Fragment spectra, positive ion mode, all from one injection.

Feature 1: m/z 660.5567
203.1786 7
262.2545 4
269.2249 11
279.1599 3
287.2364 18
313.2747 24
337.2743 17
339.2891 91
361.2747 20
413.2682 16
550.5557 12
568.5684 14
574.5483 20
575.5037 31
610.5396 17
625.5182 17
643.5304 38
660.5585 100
DG 18:1_20:4, C41H70O5, [M+NH4]+; diacylglycerol by its class-specific fragments. Double-bond positions are not determined. Retention 455 s.
Peak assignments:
  203.1786: C15H23+
  269.2249: C20H29+
  287.2364: C20H31O+
  313.2747: C19H37O3+
  337.2743: C21H37O3+
  339.2891: C21H39O3+
  361.2747: C23H37O3+
  575.5037: C37H67O4+
  610.5396: C37H72NO5+
  625.5182: C41H69O4+
  643.5304: C41H71O5+
  660.5585: precursor

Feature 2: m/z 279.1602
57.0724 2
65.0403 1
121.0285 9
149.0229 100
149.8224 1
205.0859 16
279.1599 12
C16H23O4+; most likely C16H22O4 as [M+H]+. No structure assigned. Likely class: Benzene and substituted derivatives. (p = 0.97). Retention 449 s.
Candidates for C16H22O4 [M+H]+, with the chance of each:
  Octyl hydrogen phthalate, CCCCCCCCOC(=O)c1ccccc1C(=O)O: 0.44
  Dibutyl phthalate, CCCCOC(=O)c1ccccc1C(=O)OCCCC: 0.11
  Diisobutyl phthalate, CC(C)COC(=O)c1ccccc1C(=O)OCC(C)C: 0.04
  Butyl isobutyl phthalate, CCCCOC(=O)c1ccccc1C(=O)OCC(C)C: 0.03
  something else: 0.38
Peak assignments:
  121.0285: C7H5O2+
  149.0229: C8H5O3+
  205.0859: C12H13O3+
  279.1599: precursor

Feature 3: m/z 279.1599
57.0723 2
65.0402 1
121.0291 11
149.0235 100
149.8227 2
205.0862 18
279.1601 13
C16H23O4+; most likely C16H22O4 as [M+H]+. No structure assigned. Likely class: Benzene and substituted derivatives. (p = 0.97). Retention 480 s.
Candidates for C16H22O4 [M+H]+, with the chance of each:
  Octyl hydrogen phthalate, CCCCCCCCOC(=O)c1ccccc1C(=O)O: 0.49
  Dibutyl phthalate, CCCCOC(=O)c1ccccc1C(=O)OCCCC: 0.10
  Diisobutyl phthalate, CC(C)COC(=O)c1ccccc1C(=O)OCC(C)C: 0.03
  something else: 0.38
Peak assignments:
  121.0291: C7H5O2+
  149.0235: C8H5O3+
  205.0862: C12H13O3+
  279.1601: precursor

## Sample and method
Run type: pooled QC
Title: Metabolomics Workbench ST000682 - GNPS - Retinal tissue knockout to study efflux of cholesterol (AGCA1/G1 double KO - TY and LysM cre) - part II
